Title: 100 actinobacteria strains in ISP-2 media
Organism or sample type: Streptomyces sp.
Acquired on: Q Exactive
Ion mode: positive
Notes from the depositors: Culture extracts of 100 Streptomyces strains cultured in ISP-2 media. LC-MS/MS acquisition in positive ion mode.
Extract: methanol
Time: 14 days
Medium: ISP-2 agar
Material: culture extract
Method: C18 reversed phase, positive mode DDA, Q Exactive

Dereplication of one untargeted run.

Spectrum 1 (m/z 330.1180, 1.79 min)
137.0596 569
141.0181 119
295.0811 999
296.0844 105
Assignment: Ion formula C14H20NO8+; adduct and structure open. Estimated probability 0.99.
Peak assignments: 295.0811: C14H15O7+ (H2O + NH3 lost); 141.0181: C6H5O4+; 137.0596: C8H9O2+

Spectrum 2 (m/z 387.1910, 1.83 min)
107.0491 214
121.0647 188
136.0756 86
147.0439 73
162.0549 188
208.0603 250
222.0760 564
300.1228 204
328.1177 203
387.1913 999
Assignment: Likely formula C21H27N2O5 ([M]+, ion C21H27N2O5+). Class: Carboxylic acids and derivatives. Estimated probability 0.95.
Structure candidates for C21H27N2O5 [M]+, most likely first: C[N+](C)(C)C(Cc1ccc(O)cc1)C(=O)NC(Cc1ccc(O)cc1)C(=O)O (in silico), p=22%; not listed, p=78%
Peak assignments: 387.1913: C21H27N2O5+ (precursor); 328.1177: C18H18NO5+ (C3H9N lost); 300.1228: C17H18NO4+ (C4H9NO lost); 222.0760: C11H12NO4+; 208.0603: C10H10NO4+; 162.0549: C9H8NO2+; 147.0439: C9H7O2+; 136.0756: C8H10NO+; 121.0647: C8H9O+; 107.0491: C7H7O+

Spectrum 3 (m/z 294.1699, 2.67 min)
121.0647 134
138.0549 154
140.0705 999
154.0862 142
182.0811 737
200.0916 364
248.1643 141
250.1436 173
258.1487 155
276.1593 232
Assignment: Ion formula C16H24NO4+; adduct and structure open. Estimated probability 1.00.
Peak assignments: 276.1593: C16H22NO3+ (H2O lost); 258.1487: C16H20NO2+ (2 H2O lost); 250.1436: C14H20NO3+ (C2H4O lost); 248.1643: C15H22NO2+ (CH2O2 lost); 200.0916: C9H14NO4+ (C7H10 lost); 182.0811: C9H12NO3+; 154.0862: C8H12NO2+; 140.0705: C7H10NO2+; 138.0549: C7H8NO2+; 121.0647: C8H9O+

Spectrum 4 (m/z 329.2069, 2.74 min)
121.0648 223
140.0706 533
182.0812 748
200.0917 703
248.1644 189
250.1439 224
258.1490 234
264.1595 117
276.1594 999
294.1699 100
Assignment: Likely formula C16H25NO5 ([M+NH4]+, ion C16H29N2O5+). Estimated probability 0.96.
Peak assignments: 294.1699: C16H24NO4+ (H2O + NH3 lost); 276.1594: C16H22NO3+ (2 H2O + NH3 lost); 264.1595: C15H22NO3+ (CH7NO2 lost); 258.1490: C16H20NO2+ (H9NO3 lost); 250.1439: C14H20NO3+ (C2H9NO2 lost); 248.1644: C15H22NO2+ (CH7NO3 lost); 200.0917: C9H14NO4+; 182.0812: C9H12NO3+; 140.0706: C7H10NO2+; 121.0648: C8H9O+

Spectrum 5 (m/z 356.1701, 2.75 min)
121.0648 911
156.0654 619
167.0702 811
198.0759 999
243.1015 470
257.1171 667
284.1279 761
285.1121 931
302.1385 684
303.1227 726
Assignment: Likely formula C17H25NO7 ([M+H]+, ion C17H26NO7+). Estimated probability 0.95.
Peak assignments: 303.1227: C17H19O5+ (2 H2O + NH3 lost); 302.1385: C17H20NO4+ (3 H2O lost); 285.1121: C17H17O4+ (H9NO3 lost); 284.1279: C17H18NO3+ (H8O4 lost); 257.1171: C16H17O3+ (CH9NO4 lost); 243.1015: C15H15O3+; 198.0759: C9H12NO4+; 167.0702: C9H11O3+; 156.0654: C7H10NO3+; 121.0648: C8H9O+

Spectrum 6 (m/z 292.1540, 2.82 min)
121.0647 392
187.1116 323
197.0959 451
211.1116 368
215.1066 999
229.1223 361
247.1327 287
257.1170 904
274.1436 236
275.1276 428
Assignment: Ion formula C16H22NO4+; adduct and structure open. Estimated probability 1.00.
Peak assignments: 275.1276: C16H19O4+ (NH3 lost); 274.1436: C16H20NO3+ (H2O lost); 257.1170: C16H17O3+ (H2O + NH3 lost); 247.1327: C15H19O3+ (CH3NO lost); 229.1223: C15H17O2+ (CH5NO2 lost); 215.1066: C14H15O2+ (C2H7NO2 lost); 211.1116: C15H15O+ (CH7NO3 lost); 197.0959: C14H13O+ (C2H9NO3 lost); 187.1116: C13H15O+; 121.0647: C8H9O+

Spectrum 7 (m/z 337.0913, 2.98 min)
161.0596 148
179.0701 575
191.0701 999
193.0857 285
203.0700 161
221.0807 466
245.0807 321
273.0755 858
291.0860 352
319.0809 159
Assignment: Ion formula C16H17O8+; adduct and structure open. Estimated probability 0.99.
Peak assignments: 319.0809: C16H15O7+ (H2O lost); 291.0860: C15H15O6+ (CH2O2 lost); 273.0755: C15H13O5+ (CH2O2 + H2O lost); 245.0807: C14H13O4+ (C2H4O4 lost); 221.0807: C12H13O4+; 203.0700: C12H11O3+; 193.0857: C11H13O3+; 191.0701: C11H11O3+; 179.0701: C10H11O3+; 161.0596: C10H9O2+

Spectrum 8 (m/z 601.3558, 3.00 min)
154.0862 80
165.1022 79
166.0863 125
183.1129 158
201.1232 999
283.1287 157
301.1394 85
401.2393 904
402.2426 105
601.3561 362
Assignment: Neutral formula C27H48N6O9 ([M+H]+); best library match deferrioxamine E, SMILES O=C1CCC(=O)N(O)CCCCCNC(=O)CCC(=O)N(O)CCCCCNC(=O)CCC(=O)N(O)CCCCCN1.
Peak assignments: 601.3561: C27H49N6O9+ (precursor); 401.2393: C18H33N4O6+; 201.1232: C9H17N2O3+; 183.1129: C9H15N2O2+; 166.0863: C9H12NO2+; 165.1022: C9H13N2O+; 154.0862: C8H12NO2+

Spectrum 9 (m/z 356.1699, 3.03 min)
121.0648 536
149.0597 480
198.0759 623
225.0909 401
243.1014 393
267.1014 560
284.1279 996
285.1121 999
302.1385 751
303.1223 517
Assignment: Likely formula C17H25NO7 ([M+H]+, ion C17H26NO7+). Estimated probability 0.94.
Peak assignments: 303.1223: C17H19O5+ (2 H2O + NH3 lost); 302.1385: C17H20NO4+ (3 H2O lost); 285.1121: C17H17O4+ (H9NO3 lost); 284.1279: C17H18NO3+ (H8O4 lost); 267.1014: C17H15O3+ (H11NO4 lost); 243.1014: C15H15O3+; 225.0909: C15H13O2+; 198.0759: C9H12NO4+; 149.0597: C9H9O2+; 121.0648: C8H9O+

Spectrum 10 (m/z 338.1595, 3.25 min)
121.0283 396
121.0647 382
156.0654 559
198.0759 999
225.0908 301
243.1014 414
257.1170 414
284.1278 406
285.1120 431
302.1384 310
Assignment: Ion formula C17H24NO6+; adduct and structure open. Estimated probability 1.00.
Peak assignments: 302.1384: C17H20NO4+ (2 H2O lost); 285.1120: C17H17O4+ (2 H2O + NH3 lost); 284.1278: C17H18NO3+ (3 H2O lost); 257.1170: C16H17O3+ (CH7NO3 lost); 243.1014: C15H15O3+ (C2H9NO3 lost); 225.0908: C15H13O2+; 198.0759: C9H12NO4+; 156.0654: C7H10NO3+; 121.0647: C8H9O+; 121.0283: C7H5O2+

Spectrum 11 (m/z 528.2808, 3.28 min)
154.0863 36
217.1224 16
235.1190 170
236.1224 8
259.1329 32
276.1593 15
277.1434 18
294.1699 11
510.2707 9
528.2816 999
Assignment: The ion is best explained as C26H42NO10+.
Peak assignments: 528.2816: C26H42NO10+ (precursor); 510.2707: C26H40NO9+ (H2O lost); 294.1699: C16H24NO4+; 277.1434: C16H21O4+; 276.1593: C16H22NO3+; 259.1329: C16H19O3+; 235.1190: C10H19O6+; 217.1224: C14H17O2+; 154.0863: C8H12NO2+

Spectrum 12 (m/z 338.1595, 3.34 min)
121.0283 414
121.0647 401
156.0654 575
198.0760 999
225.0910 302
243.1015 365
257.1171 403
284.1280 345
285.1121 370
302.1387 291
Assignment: Ion formula C17H24NO6+; adduct and structure open. Estimated probability 1.00.
Peak assignments: 302.1387: C17H20NO4+ (2 H2O lost); 285.1121: C17H17O4+ (2 H2O + NH3 lost); 284.1280: C17H18NO3+ (3 H2O lost); 257.1171: C16H17O3+ (CH7NO3 lost); 243.1015: C15H15O3+ (C2H9NO3 lost); 225.0910: C15H13O2+; 198.0760: C9H12NO4+; 156.0654: C7H10NO3+; 121.0647: C8H9O+; 121.0283: C7H5O2+

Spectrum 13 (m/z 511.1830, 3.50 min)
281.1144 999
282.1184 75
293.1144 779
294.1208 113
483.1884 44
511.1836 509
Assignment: Likely formula C26H22N8O4 ([M+H]+, ion C26H23N8O4+). Class: Indoles and derivatives. Estimated probability 0.98.
Structure candidates for C26H22N8O4 [M+H]+, most likely first: Guanitrypmycin A2-1, Cn1c(C23CC4C(=O)NC(=Cc5ccc(O)cc5)C(=O)N4C2Nc2ccccc23)nc2c(=O)[nH]c(N)nc21, p=50%; not listed, p=50%
Peak assignments: 511.1836: C26H23N8O4+ (precursor); 483.1884: C25H23N8O3+ (CO lost); 294.1208: C12H16N5O4+; 293.1144: C15H13N6O+; 281.1144: C14H13N6O+

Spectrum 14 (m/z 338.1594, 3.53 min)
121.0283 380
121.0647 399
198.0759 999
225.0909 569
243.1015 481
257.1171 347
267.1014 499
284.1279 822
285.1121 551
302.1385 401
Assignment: Ion formula C17H24NO6+; adduct and structure open. Estimated probability 1.00.
Peak assignments: 302.1385: C17H20NO4+ (2 H2O lost); 285.1121: C17H17O4+ (2 H2O + NH3 lost); 284.1279: C17H18NO3+ (3 H2O lost); 267.1014: C17H15O3+ (H9NO3 lost); 257.1171: C16H17O3+ (CH7NO3 lost); 243.1015: C15H15O3+ (C2H9NO3 lost); 225.0909: C15H13O2+; 198.0759: C9H12NO4+; 121.0647: C8H9O+; 121.0283: C7H5O2+

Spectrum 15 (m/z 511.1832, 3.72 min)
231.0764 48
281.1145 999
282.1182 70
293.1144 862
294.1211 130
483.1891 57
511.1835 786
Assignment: Likely formula C26H22N8O4 ([M+H]+, ion C26H23N8O4+). Estimated probability 0.98.
Structure candidates for C26H22N8O4 [M+H]+, most likely first: Guanitrypmycin A2-1, Cn1c(C23CC4C(=O)NC(=Cc5ccc(O)cc5)C(=O)N4C2Nc2ccccc23)nc2c(=O)[nH]c(N)nc21, p=50%; not listed, p=50%
Peak assignments: 511.1835: C26H23N8O4+ (precursor); 483.1891: C25H23N8O3+ (CO lost); 294.1211: C12H16N5O4+; 293.1144: C15H13N6O+; 281.1145: C14H13N6O+; 231.0764: C12H11N2O3+

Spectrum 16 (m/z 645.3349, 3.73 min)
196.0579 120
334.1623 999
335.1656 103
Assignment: No annotation.

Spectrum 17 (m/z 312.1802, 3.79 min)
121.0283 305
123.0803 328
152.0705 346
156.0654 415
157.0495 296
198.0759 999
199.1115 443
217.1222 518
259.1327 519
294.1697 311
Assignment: Ion formula C16H26NO5+; adduct and structure open. Estimated probability 1.00.
Peak assignments: 294.1697: C16H24NO4+ (H2O lost); 259.1327: C16H19O3+ (2 H2O + NH3 lost); 217.1222: C14H17O2+ (C2H9NO3 lost); 199.1115: C14H15O+; 198.0759: C9H12NO4+; 157.0495: C7H9O4+; 156.0654: C7H10NO3+; 152.0705: C8H10NO2+; 123.0803: C8H11O+; 121.0283: C7H5O2+

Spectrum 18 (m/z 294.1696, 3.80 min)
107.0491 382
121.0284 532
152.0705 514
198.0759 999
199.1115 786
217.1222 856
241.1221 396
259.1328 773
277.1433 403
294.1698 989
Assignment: Ion formula C16H24NO4+; adduct and structure open. Estimated probability 1.00.
Peak assignments: 294.1698: C16H24NO4+ (precursor); 277.1433: C16H21O4+ (NH3 lost); 259.1328: C16H19O3+ (H2O + NH3 lost); 241.1221: C16H17O2+ (2 H2O + NH3 lost); 217.1222: C14H17O2+ (C2H7NO2 lost); 199.1115: C14H15O+ (C2H9NO3 lost); 198.0759: C9H12NO4+ (C7H12 lost); 152.0705: C8H10NO2+; 121.0284: C7H5O2+; 107.0491: C7H7O+

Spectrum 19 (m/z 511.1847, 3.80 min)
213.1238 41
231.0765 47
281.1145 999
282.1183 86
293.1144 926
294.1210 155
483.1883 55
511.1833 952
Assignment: Likely formula C26H22N8O4 ([M+H]+, ion C26H23N8O4+). Estimated probability 0.98.
Structure candidates for C26H22N8O4 [M+H]+, most likely first: Guanitrypmycin A2-1, Cn1c(C23CC4C(=O)NC(=Cc5ccc(O)cc5)C(=O)N4C2Nc2ccccc23)nc2c(=O)[nH]c(N)nc21, p=50%; not listed, p=50%
Peak assignments: 511.1833: C26H23N8O4+ (precursor); 483.1883: C25H23N8O3+ (CO lost); 294.1210: C12H16N5O4+; 293.1144: C15H13N6O+; 281.1145: C14H13N6O+; 231.0765: C12H11N2O3+

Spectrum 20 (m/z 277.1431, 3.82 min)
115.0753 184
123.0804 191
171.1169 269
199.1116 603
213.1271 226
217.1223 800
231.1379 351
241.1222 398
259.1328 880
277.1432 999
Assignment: Ion formula C16H21O4+; adduct and structure open. Estimated probability 1.00.
Peak assignments: 277.1432: C16H21O4+ (precursor); 259.1328: C16H19O3+ (H2O lost); 241.1222: C16H17O2+ (2 H2O lost); 231.1379: C15H19O2+ (CH2O2 lost); 217.1223: C14H17O2+ (C2H4O2 lost); 213.1271: C15H17O+ (CH2O2 + H2O lost); 199.1116: C14H15O+ (C2H6O3 lost); 171.1169: C13H15+; 123.0804: C8H11O+; 115.0753: C6H11O2+

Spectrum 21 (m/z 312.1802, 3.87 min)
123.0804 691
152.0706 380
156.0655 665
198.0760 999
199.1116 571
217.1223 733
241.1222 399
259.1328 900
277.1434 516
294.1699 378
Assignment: Ion formula C16H26NO5+; adduct and structure open. Estimated probability 1.00.
Peak assignments: 294.1699: C16H24NO4+ (H2O lost); 277.1434: C16H21O4+ (H2O + NH3 lost); 259.1328: C16H19O3+ (2 H2O + NH3 lost); 241.1222: C16H17O2+ (H9NO3 lost); 217.1223: C14H17O2+ (C2H9NO3 lost); 199.1116: C14H15O+; 198.0760: C9H12NO4+; 156.0655: C7H10NO3+; 152.0706: C8H10NO2+; 123.0804: C8H11O+

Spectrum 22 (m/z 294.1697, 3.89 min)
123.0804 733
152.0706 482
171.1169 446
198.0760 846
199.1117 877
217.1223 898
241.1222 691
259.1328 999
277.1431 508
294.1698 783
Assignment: Ion formula C16H24NO4+; adduct and structure open. Estimated probability 1.00.
Peak assignments: 294.1698: C16H24NO4+ (precursor); 277.1431: C16H21O4+ (NH3 lost); 259.1328: C16H19O3+ (H2O + NH3 lost); 241.1222: C16H17O2+ (2 H2O + NH3 lost); 217.1223: C14H17O2+ (C2H7NO2 lost); 199.1117: C14H15O+ (C2H9NO3 lost); 198.0760: C9H12NO4+ (C7H12 lost); 171.1169: C13H15+; 152.0706: C8H10NO2+; 123.0804: C8H11O+

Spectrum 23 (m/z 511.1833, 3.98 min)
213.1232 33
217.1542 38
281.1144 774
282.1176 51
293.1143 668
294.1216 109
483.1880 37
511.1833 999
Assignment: Likely formula C26H22N8O4 ([M+H]+, ion C26H23N8O4+). Estimated probability 0.98.
Structure candidates for C26H22N8O4 [M+H]+, most likely first: Guanitrypmycin A2-1, Cn1c(C23CC4C(=O)NC(=Cc5ccc(O)cc5)C(=O)N4C2Nc2ccccc23)nc2c(=O)[nH]c(N)nc21, p=50%; not listed, p=50%
Peak assignments: 511.1833: C26H23N8O4+ (precursor); 483.1880: C25H23N8O3+ (CO lost); 294.1216: C15H14N6O+•; 293.1143: C15H13N6O+; 281.1144: C14H13N6O+

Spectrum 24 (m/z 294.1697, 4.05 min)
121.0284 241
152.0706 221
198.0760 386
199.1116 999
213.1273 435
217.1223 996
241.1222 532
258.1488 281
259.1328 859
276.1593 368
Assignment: Ion formula C16H24NO4+; adduct and structure open. Estimated probability 1.00.
Peak assignments: 276.1593: C16H22NO3+ (H2O lost); 259.1328: C16H19O3+ (H2O + NH3 lost); 258.1488: C16H20NO2+ (2 H2O lost); 241.1222: C16H17O2+ (2 H2O + NH3 lost); 217.1223: C14H17O2+ (C2H7NO2 lost); 213.1273: C15H17O+ (CH7NO3 lost); 199.1116: C14H15O+ (C2H9NO3 lost); 198.0760: C9H12NO4+ (C7H12 lost); 152.0706: C8H10NO2+; 121.0284: C7H5O2+

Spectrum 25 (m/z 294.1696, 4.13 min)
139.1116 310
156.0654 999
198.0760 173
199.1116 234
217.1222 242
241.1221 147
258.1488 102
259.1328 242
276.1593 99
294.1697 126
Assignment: Ion formula C16H24NO4+; adduct and structure open. Estimated probability 1.00.
Peak assignments: 294.1697: C16H24NO4+ (precursor); 276.1593: C16H22NO3+ (H2O lost); 259.1328: C16H19O3+ (H2O + NH3 lost); 258.1488: C16H20NO2+ (2 H2O lost); 241.1221: C16H17O2+ (2 H2O + NH3 lost); 217.1222: C14H17O2+ (C2H7NO2 lost); 199.1116: C14H15O+ (C2H9NO3 lost); 198.0760: C9H12NO4+ (C7H12 lost); 156.0654: C7H10NO3+; 139.1116: C9H15O+

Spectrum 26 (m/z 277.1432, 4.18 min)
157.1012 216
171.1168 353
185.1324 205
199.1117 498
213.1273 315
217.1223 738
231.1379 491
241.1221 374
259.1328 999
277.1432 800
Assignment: Ion formula C16H21O4+; adduct and structure open. Estimated probability 1.00.
Peak assignments: 277.1432: C16H21O4+ (precursor); 259.1328: C16H19O3+ (H2O lost); 241.1221: C16H17O2+ (2 H2O lost); 231.1379: C15H19O2+ (CH2O2 lost); 217.1223: C14H17O2+ (C2H4O2 lost); 213.1273: C15H17O+ (CH2O2 + H2O lost); 199.1117: C14H15O+ (C2H6O3 lost); 185.1324: C14H17+ (C2H4O4 lost); 171.1168: C13H15+; 157.1012: C12H13+

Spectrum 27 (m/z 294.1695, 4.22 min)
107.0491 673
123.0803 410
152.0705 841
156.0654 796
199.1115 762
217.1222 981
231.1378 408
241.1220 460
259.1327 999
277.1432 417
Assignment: Ion formula C16H24NO4+; adduct and structure open. Estimated probability 1.00.
Peak assignments: 277.1432: C16H21O4+ (NH3 lost); 259.1327: C16H19O3+ (H2O + NH3 lost); 241.1220: C16H17O2+ (2 H2O + NH3 lost); 231.1378: C15H19O2+ (CH5NO2 lost); 217.1222: C14H17O2+ (C2H7NO2 lost); 199.1115: C14H15O+ (C2H9NO3 lost); 156.0654: C7H10NO3+; 152.0705: C8H10NO2+; 123.0803: C8H11O+; 107.0491: C7H7O+

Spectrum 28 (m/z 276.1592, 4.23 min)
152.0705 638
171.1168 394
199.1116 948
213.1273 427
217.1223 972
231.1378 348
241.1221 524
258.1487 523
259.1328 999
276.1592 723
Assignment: Ion formula C16H22NO3+; adduct and structure open. Estimated probability 1.00.
Peak assignments: 276.1592: C16H22NO3+ (precursor); 259.1328: C16H19O3+ (NH3 lost); 258.1487: C16H20NO2+ (H2O lost); 241.1221: C16H17O2+ (H2O + NH3 lost); 231.1378: C15H19O2+ (CH3NO lost); 217.1223: C14H17O2+ (C2H5NO lost); 213.1273: C15H17O+ (CH5NO2 lost); 199.1116: C14H15O+ (C2H7NO2 lost); 171.1168: C13H15+; 152.0705: C8H10NO2+

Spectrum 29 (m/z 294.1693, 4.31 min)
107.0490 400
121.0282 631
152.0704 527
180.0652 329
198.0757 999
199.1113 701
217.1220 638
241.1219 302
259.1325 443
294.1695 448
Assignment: Ion formula C16H24NO4+; adduct and structure open. Estimated probability 1.00.
Peak assignments: 294.1695: C16H24NO4+ (precursor); 259.1325: C16H19O3+ (H2O + NH3 lost); 241.1219: C16H17O2+ (2 H2O + NH3 lost); 217.1220: C14H17O2+ (C2H7NO2 lost); 199.1113: C14H15O+ (C2H9NO3 lost); 198.0757: C9H12NO4+ (C7H12 lost); 180.0652: C9H10NO3+; 152.0704: C8H10NO2+; 121.0282: C7H5O2+; 107.0490: C7H7O+

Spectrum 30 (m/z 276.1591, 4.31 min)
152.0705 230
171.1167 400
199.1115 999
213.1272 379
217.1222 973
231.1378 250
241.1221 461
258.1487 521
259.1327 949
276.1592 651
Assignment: Ion formula C16H22NO3+; adduct and structure open. Estimated probability 1.00.
Peak assignments: 276.1592: C16H22NO3+ (precursor); 259.1327: C16H19O3+ (NH3 lost); 258.1487: C16H20NO2+ (H2O lost); 241.1221: C16H17O2+ (H2O + NH3 lost); 231.1378: C15H19O2+ (CH3NO lost); 217.1222: C14H17O2+ (C2H5NO lost); 213.1272: C15H17O+ (CH5NO2 lost); 199.1115: C14H15O+ (C2H7NO2 lost); 171.1167: C13H15+; 152.0705: C8H10NO2+

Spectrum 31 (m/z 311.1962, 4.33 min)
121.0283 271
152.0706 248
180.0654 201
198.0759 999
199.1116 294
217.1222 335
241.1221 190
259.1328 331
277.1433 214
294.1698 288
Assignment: Likely formula C16H23NO4 ([M+NH4]+, ion C16H27N2O4+). Estimated probability 0.98.
Structure candidates for C16H23NO4 [M+NH4]+, most likely first: Streptimidone, C=CC(C)=CC(C)C(=O)CC(O)CC1CC(=O)NC(=O)C1, p=10%; C=CC(C)=CC(C)C(=O)C=CCC(CC(N)=O)CC(=O)O, p=4%; not listed, p=86%
Peak assignments: 294.1698: C16H24NO4+ (NH3 lost); 217.1222: C14H17O2+ (C2H10N2O2 lost); 199.1116: C14H15O+; 198.0759: C9H12NO4+; 180.0654: C9H10NO3+; 152.0706: C8H10NO2+; 121.0283: C7H5O2+

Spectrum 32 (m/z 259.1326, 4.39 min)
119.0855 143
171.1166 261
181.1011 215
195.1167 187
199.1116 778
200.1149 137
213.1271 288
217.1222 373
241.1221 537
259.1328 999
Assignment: Ion formula C16H19O3+; adduct and structure open. Estimated probability 1.00.
Peak assignments: 259.1328: C16H19O3+ (precursor); 241.1221: C16H17O2+ (H2O lost); 217.1222: C14H17O2+ (C2H2O lost); 213.1271: C15H17O+ (CH2O2 lost); 199.1116: C14H15O+ (C2H4O2 lost); 195.1167: C15H15+ (CH2O2 + H2O lost); 181.1011: C14H13+ (C2H6O3 lost); 171.1166: C13H15+ (C3H4O3 lost); 119.0855: C9H11+

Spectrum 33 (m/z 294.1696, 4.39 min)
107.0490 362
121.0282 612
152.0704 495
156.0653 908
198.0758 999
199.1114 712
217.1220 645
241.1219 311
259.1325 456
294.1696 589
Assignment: Ion formula C16H24NO4+; adduct and structure open. Estimated probability 1.00.
Peak assignments: 294.1696: C16H24NO4+ (precursor); 259.1325: C16H19O3+ (H2O + NH3 lost); 241.1219: C16H17O2+ (2 H2O + NH3 lost); 217.1220: C14H17O2+ (C2H7NO2 lost); 199.1114: C14H15O+ (C2H9NO3 lost); 198.0758: C9H12NO4+ (C7H12 lost); 156.0653: C7H10NO3+; 152.0704: C8H10NO2+; 121.0282: C7H5O2+; 107.0490: C7H7O+

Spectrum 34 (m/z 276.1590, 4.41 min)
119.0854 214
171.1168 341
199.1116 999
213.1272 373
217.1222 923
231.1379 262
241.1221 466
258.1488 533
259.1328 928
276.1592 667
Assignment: Ion formula C16H22NO3+; adduct and structure open. Estimated probability 1.00.
Peak assignments: 276.1592: C16H22NO3+ (precursor); 259.1328: C16H19O3+ (NH3 lost); 258.1488: C16H20NO2+ (H2O lost); 241.1221: C16H17O2+ (H2O + NH3 lost); 231.1379: C15H19O2+ (CH3NO lost); 217.1222: C14H17O2+ (C2H5NO lost); 213.1272: C15H17O+ (CH5NO2 lost); 199.1116: C14H15O+ (C2H7NO2 lost); 171.1168: C13H15+; 119.0854: C9H11+

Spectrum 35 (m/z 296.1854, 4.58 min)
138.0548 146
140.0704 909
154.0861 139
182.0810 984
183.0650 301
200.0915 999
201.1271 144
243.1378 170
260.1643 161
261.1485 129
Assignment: Ion formula C16H26NO4+; adduct and structure open. Estimated probability 1.00.
Peak assignments: 261.1485: C16H21O3+ (H2O + NH3 lost); 260.1643: C16H22NO2+ (2 H2O lost); 243.1378: C16H19O2+ (2 H2O + NH3 lost); 201.1271: C14H17O+ (C2H9NO3 lost); 200.0915: C9H14NO4+ (C7H12 lost); 183.0650: C9H11O4+; 182.0810: C9H12NO3+; 154.0861: C8H12NO2+; 140.0704: C7H10NO2+; 138.0548: C7H8NO2+

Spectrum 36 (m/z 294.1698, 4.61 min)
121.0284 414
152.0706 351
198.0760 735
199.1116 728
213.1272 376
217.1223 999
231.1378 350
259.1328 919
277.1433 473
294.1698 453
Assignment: Ion formula C16H24NO4+; adduct and structure open. Estimated probability 1.00.
Peak assignments: 294.1698: C16H24NO4+ (precursor); 277.1433: C16H21O4+ (NH3 lost); 259.1328: C16H19O3+ (H2O + NH3 lost); 231.1378: C15H19O2+ (CH5NO2 lost); 217.1223: C14H17O2+ (C2H7NO2 lost); 213.1272: C15H17O+ (CH7NO3 lost); 199.1116: C14H15O+ (C2H9NO3 lost); 198.0760: C9H12NO4+ (C7H12 lost); 152.0706: C8H10NO2+; 121.0284: C7H5O2+

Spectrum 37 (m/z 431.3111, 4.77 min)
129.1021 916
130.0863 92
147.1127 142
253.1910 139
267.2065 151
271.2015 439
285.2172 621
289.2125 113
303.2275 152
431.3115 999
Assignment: Likely formula C22H42N2O6 ([M+H]+, ion C22H43N2O6+). Estimated probability 0.97.
Peak assignments: 431.3115: C22H43N2O6+ (precursor); 303.2275: C15H31N2O4+; 289.2125: C14H29N2O4+; 285.2172: C15H29N2O3+; 271.2015: C14H27N2O3+; 267.2065: C15H27N2O2+; 253.1910: C14H25N2O2+; 147.1127: C6H15N2O2+; 130.0863: C6H12NO2+; 129.1021: C6H13N2O+

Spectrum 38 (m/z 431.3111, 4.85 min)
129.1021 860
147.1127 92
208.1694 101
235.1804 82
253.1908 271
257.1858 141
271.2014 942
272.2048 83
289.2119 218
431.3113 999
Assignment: Likely formula C22H42N2O6 ([M+H]+, ion C22H43N2O6+). Estimated probability 1.00.
Peak assignments: 431.3113: C22H43N2O6+ (precursor); 289.2119: C14H29N2O4+; 271.2014: C14H27N2O3+; 257.1858: C13H25N2O3+; 253.1908: C14H25N2O2+; 235.1804: C14H23N2O+; 208.1694: C13H22NO+; 147.1127: C6H15N2O2+; 129.1021: C6H13N2O+
